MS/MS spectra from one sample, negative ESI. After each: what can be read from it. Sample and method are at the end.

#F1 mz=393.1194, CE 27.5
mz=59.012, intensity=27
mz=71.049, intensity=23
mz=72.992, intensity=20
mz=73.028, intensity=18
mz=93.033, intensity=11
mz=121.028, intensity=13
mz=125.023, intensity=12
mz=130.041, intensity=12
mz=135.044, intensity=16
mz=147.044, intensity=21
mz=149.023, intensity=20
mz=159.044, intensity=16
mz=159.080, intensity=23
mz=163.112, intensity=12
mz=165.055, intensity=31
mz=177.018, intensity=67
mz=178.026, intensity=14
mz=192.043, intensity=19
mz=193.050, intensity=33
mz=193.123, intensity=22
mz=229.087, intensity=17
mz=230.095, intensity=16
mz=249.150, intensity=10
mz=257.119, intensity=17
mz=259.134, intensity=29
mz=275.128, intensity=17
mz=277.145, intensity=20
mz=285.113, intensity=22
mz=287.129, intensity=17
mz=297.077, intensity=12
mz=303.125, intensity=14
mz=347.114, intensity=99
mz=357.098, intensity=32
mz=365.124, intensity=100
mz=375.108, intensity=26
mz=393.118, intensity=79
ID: Composition C19H21O9-; not identified further. (p = 0.91).
Peaks:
- 192.043 = C10H8O4-•
- 193.050 = C10H9O4-
- 193.123 = C12H17O2- (C7H4O7 lost)
- 229.087 = C14H13O3- (C5H8O6 lost)
- 230.095 = C14H14O3-•
- 257.119 = C16H17O3- (C3H4O6 lost)
- 259.134 = C16H19O3- (C3H2O6 lost)
- 275.128 = C16H19O4- (C3H2O5 lost)
- 277.145 = C16H21O4- (C3O5 lost)
- 285.113 = C17H17O4- (C2H4O5 lost)
- 287.129 = C17H19O4- (C2H2O5 lost)
- 297.077 = C17H13O5- (C2H8O4 lost)
- 303.125 = C17H19O5- (C2H2O4 lost)
- 347.114 = C18H19O7- (CH2O2 lost)
- 357.098 = C19H17O7- (2 H2O lost)
- 365.124 = C18H21O8- (CO lost)
- 375.108 = C19H19O8- (H2O lost)
- 393.118 = C19H21O9- (precursor)

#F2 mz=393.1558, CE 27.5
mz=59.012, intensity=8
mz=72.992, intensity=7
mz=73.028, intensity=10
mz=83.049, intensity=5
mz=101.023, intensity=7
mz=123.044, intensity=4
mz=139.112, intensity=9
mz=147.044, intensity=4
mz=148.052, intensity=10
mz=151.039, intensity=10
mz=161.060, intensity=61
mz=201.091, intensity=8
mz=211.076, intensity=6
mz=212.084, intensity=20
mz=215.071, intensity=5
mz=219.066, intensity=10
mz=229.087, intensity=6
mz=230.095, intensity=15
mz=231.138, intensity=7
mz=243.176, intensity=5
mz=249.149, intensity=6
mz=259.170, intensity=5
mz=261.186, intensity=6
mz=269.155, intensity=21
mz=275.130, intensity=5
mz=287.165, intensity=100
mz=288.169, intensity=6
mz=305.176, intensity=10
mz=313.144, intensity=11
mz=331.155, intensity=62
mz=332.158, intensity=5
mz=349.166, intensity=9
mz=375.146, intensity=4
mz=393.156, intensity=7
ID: Composition C20H25O8-; not identified further. (p = 0.94).
Peaks:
- 211.076 = C14H11O2- (C6H14O6 lost)
- 212.084 = C14H12O2-•
- 219.066 = C12H11O4- (C8H14O4 lost)
- 229.087 = C14H13O3- (C6H12O5 lost)
- 230.095 = C14H14O3-•
- 231.138 = C15H19O2- (C5H6O6 lost)
- 243.176 = C17H23O- (C3H2O7 lost)
- 249.149 = C15H21O3- (C5H4O5 lost)
- 259.170 = C17H23O2- (C3H2O6 lost)
- 261.186 = C17H25O2- (C3O6 lost)
- 269.155 = C18H21O2- (C2H4O6 lost)
- 275.130 = C16H19O4- (C4H6O4 lost)
- 287.165 = C18H23O3- (C2H2O5 lost)
- 305.176 = C18H25O4- (C2O4 lost)
- 313.144 = C19H21O4- (CH4O4 lost)
- 331.155 = C19H23O5- (CH2O3 lost)
- 349.166 = C19H25O6- (CO2 lost)
- 375.146 = C20H23O7- (H2O lost)
- 393.156 = C20H25O8- (precursor)

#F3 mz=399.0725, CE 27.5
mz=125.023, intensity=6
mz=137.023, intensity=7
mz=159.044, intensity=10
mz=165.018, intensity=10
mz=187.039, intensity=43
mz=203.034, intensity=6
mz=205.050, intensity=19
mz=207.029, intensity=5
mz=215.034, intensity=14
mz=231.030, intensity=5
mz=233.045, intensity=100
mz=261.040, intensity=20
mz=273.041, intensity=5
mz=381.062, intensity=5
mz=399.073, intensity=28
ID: Likely formula C20H16O9 ([M-H]-, ion C20H15O9-). (p = 1.00).
Ranked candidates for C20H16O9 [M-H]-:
- Theaflagallin, O=c1cc(C2Oc3cc(O)cc(O)c3CC2O)cc2cc(O)c(O)c(O)c2c1O, p=0.35
- O=c1ccc2c(C3Oc4cc(O)cc(O)c4CC3O)cc(O)c(O)c2c(O)c1O, p=0.12
- O=C(Cc1cc(O)c(O)c(O)c1)c1ccc(O)c(-c2cc(O)c(O)c(O)c2)c1O, p=0.04
- something else, p=0.49
Peaks:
- 187.039 = C11H7O3-
- 203.034 = C11H7O4- (C9H8O5 lost)
- 205.050 = C11H9O4- (C9H6O5 lost)
- 207.029 = C10H7O5- (C10H8O4 lost)
- 215.034 = C12H7O4- (C8H8O5 lost)
- 231.030 = C12H7O5- (C8H8O4 lost)
- 233.045 = C12H9O5- (C8H6O4 lost)
- 261.040 = C13H9O6- (C7H6O3 lost)
- 273.041 = C14H9O6- (C6H6O3 lost)
- 381.062 = C20H13O8- (H2O lost)
- 399.073 = C20H15O9- (precursor)

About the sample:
Source given for the study: Ginkgo biloba
Instrument: Q Exactive
Project: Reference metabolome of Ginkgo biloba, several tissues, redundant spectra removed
